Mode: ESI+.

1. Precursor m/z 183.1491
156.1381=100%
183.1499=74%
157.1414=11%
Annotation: Likely formula C10H18N2O ([M+H]+, ion C10H19N2O+). Estimated probability 0.99. Retention 3.1 min.
Peak formulas, by exact mass: m/z 156.1381 C9H18NO+ (HCN lost); m/z 183.1499 C10H19N2O+ precursor

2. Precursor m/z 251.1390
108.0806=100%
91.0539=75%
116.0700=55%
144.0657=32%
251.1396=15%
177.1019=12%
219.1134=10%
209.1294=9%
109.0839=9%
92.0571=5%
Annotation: Lacosamide, C13H18N2O3, [M+H]+, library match (level 2). SMILES COCC(NC(C)=O)C(=O)NCc1ccccc1. Compound class: Organic acids and derivatives > Carboxylic acids and derivatives. Retention 2.4 min.
Peak formulas, by exact mass: m/z 91.0539 C7H7+ benzyl/tropylium; m/z 108.0806 C7H10N+; m/z 116.0700 C5H10NO2+; m/z 144.0657 C6H10NO3+; m/z 177.1019 C10H13N2O+ (C3H6O2 lost); m/z 219.1134 C12H15N2O2+ (CH4O lost); m/z 251.1396 C13H19N2O3+ precursor

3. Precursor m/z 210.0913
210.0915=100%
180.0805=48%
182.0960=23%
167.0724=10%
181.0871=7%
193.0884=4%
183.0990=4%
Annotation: Likely formula C14H11NO ([M+H]+, ion C14H12NO+). Estimated probability 0.90. Retention 3.2 min.
Chance of each structure for C14H11NO [M+H]+: 9,10-dihydroacridine-9-carbaldehyde, O=CC1c2ccccc2Nc2ccccc21: 7%; 6,11-dihydrobenzo[b][1]benzazepin-5-one, O=C1Cc2ccccc2Nc2ccccc21: 3%; none of these: 90%
Peak formulas, by exact mass: m/z 167.0724 C12H9N+•; m/z 180.0805 C13H10N+ (CH2O lost); m/z 182.0960 C13H12N+ (CO lost); m/z 210.0915 C14H12NO+ precursor

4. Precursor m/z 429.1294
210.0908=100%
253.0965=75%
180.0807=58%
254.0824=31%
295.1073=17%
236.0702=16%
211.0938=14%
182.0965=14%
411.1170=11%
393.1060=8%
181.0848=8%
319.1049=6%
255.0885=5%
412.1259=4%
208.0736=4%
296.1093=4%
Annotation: Likely formula C21H20N2O8 ([M+H]+, ion C21H21N2O8+). Likely class: Benzazepines. Estimated probability 0.94. Retention 2.8 min.
Chance of each structure for C21H20N2O8 [M+H]+: O=C(O)C1OC(NC(=O)N2c3ccccc3C3OC3c3ccccc32)C(O)C(O)C1O: 41%; O=C1Cc2ccccc2N(C(=O)NC2OC(C(=O)O)C(O)C(O)C2O)c2ccccc21: 12%; NC(=O)N1c2ccccc2C=C(OC2OC(C(=O)O)C(O)C(O)C2O)c2ccccc21: 9%; none of these: 38%
Peak formulas, by exact mass: m/z 180.0807 C13H10N+; m/z 182.0965 C13H12N+; m/z 210.0908 C14H12NO+; m/z 236.0702 C15H10NO2+; m/z 253.0965 C15H13N2O2+; m/z 254.0824 C18H10N2+•; m/z 295.1073 C17H15N2O3+; m/z 393.1060 C21H17N2O6+ (2 H2O lost); m/z 411.1170 C21H19N2O7+ (H2O lost)

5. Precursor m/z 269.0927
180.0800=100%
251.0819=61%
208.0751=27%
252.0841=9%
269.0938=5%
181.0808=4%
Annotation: Likely formula C15H12N2O3 ([M+H]+, ion C15H13N2O3+). Estimated probability 0.93. Retention 2.9 min.
Peak formulas, by exact mass: m/z 180.0800 C13H10N+ (C2H3NO3 lost); m/z 208.0751 C14H10NO+ (CH3NO2 lost); m/z 251.0819 C15H11N2O2+ (H2O lost); m/z 269.0938 C15H13N2O3+ precursor

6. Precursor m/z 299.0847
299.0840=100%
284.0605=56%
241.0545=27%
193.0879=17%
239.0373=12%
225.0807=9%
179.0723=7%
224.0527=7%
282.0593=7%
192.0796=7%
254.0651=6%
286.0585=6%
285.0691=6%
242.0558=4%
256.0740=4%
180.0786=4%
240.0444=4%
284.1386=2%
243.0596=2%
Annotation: Likely formula C16H14N2O2S ([M+H]+, ion C16H15N2O2S+). Estimated probability 0.94. Retention 2.9 min.
Chance of each structure for C16H14N2O2S [M+H]+: 2-methylsulfinylbenzo[b][1]benzazepine-11-carboxamide, CS(=O)c1ccc2c(c1)N(C(N)=O)c1ccccc1C=C2: 41%; 3-methylsulfinylbenzo[b][1]benzazepine-11-carboxamide, CS(=O)c1ccc2c(c1)C=Cc1ccccc1N2C(N)=O: 9%; none of these: 50%
Peak formulas, by exact mass: m/z 179.0723 C13H9N+•; m/z 192.0796 C14H10N+; m/z 193.0879 C14H11N+•; m/z 224.0527 C14H10NS+ (C2H5NO2 lost); m/z 241.0545 C14H11NOS+•; m/z 284.0605 C15H12N2O2S+•; m/z 285.0691 C15H13N2O2S+ (CH2 lost); m/z 299.0840 C16H15N2O2S+ precursor

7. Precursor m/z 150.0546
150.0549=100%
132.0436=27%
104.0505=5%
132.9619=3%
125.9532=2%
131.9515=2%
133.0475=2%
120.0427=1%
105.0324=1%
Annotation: Composition C8H8NO2+; not identified further. Possibly formed in the source. Estimated probability 0.97. Retention 2.3 min.
Peak formulas, by exact mass: m/z 105.0324 C7H5O+ (CH3NO lost); m/z 132.0436 C8H6NO+ (H2O lost); m/z 150.0549 C8H8NO2+ precursor

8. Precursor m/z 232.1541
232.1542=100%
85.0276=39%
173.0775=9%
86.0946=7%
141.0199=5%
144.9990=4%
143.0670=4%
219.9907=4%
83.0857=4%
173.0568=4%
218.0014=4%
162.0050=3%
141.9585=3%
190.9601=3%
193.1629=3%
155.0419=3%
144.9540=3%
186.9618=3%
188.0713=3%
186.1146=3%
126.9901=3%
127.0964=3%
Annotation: Composition C11H22NO4+; not identified further. Estimated probability 0.99. Retention 1.4 min.
Peak formulas, by exact mass: m/z 83.0857 C6H11+; m/z 85.0276 C4H5O2+; m/z 232.1542 C11H22NO4+ precursor

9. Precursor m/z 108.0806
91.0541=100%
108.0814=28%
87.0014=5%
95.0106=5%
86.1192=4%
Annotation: Composition C7H10N+; not identified further. Possibly formed in the source. Estimated probability 1.00. Retention 2.4 min.
Peak formulas, by exact mass: m/z 91.0541 C7H7+ (NH3 lost); m/z 108.0814 C7H10N+ precursor

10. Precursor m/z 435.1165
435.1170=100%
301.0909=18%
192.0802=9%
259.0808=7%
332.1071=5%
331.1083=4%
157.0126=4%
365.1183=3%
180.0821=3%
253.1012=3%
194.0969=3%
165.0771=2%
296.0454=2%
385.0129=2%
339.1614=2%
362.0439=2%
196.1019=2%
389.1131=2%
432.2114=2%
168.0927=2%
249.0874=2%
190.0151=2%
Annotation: Likely formula C21H20N2O7 ([M+Na]+, ion C21H20N2NaO7+). Likely class: Benzazepines. This ion alone may not settle the call. Estimated probability 0.92. Retention 3.3 min.
Peak formulas, by exact mass: m/z 157.0126 C6H5O5+; m/z 165.0771 C9H11NO2+•; m/z 192.0802 C14H10N+; m/z 194.0969 C14H12N+; m/z 253.1012 C20H13+; m/z 259.0808 C11H15O7+; m/z 301.0909 C14H16NNaO5+•; m/z 331.1083 C20H15N2O3+; m/z 435.1170 C21H20N2NaO7+ precursor

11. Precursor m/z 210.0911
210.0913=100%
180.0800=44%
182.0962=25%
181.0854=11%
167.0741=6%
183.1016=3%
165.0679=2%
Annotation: Likely formula C14H11NO ([M+H]+, ion C14H12NO+). Estimated probability 0.90. Retention 2.7 min.
Chance of each structure for C14H11NO [M+H]+: 9,10-dihydroacridine-9-carbaldehyde, O=CC1c2ccccc2Nc2ccccc21: 10%; 6,11-dihydrobenzo[b][1]benzazepin-5-one, O=C1Cc2ccccc2Nc2ccccc21: 3%; none of these: 87%
Peak formulas, by exact mass: m/z 180.0800 C13H10N+ (CH2O lost); m/z 182.0962 C13H12N+ (CO lost); m/z 210.0913 C14H12NO+ precursor

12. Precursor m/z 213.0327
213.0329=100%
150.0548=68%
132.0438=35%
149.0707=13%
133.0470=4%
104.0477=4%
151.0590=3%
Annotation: [M+H]+ of Zonisamide (C8H8N2O3S); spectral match. C(c1noc2ccccc12)S(N)(=O)=O. Compound class: Benzisoxazoles. Retention 2.2 min.
Peak formulas, by exact mass: m/z 132.0438 C8H6NO+ (H3NO2S lost); m/z 149.0707 C8H9N2O+ (O2S lost); m/z 150.0548 C8H8NO2+ (HNOS lost); m/z 213.0329 C8H9N2O3S+ precursor

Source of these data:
Source: Homo sapiens
Mass spectrometer: maXis 4G
Preparation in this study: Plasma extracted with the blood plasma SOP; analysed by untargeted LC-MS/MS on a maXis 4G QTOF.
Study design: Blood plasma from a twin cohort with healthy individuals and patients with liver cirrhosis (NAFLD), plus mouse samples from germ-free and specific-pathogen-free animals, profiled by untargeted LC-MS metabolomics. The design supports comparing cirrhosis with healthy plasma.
Material: blood plasma
Clinical group: liver cirrhosis
Title: Nobel twin study blood plasma
Keywords: blood, serum, twins, NAFLD, Cirrhosis
MassIVE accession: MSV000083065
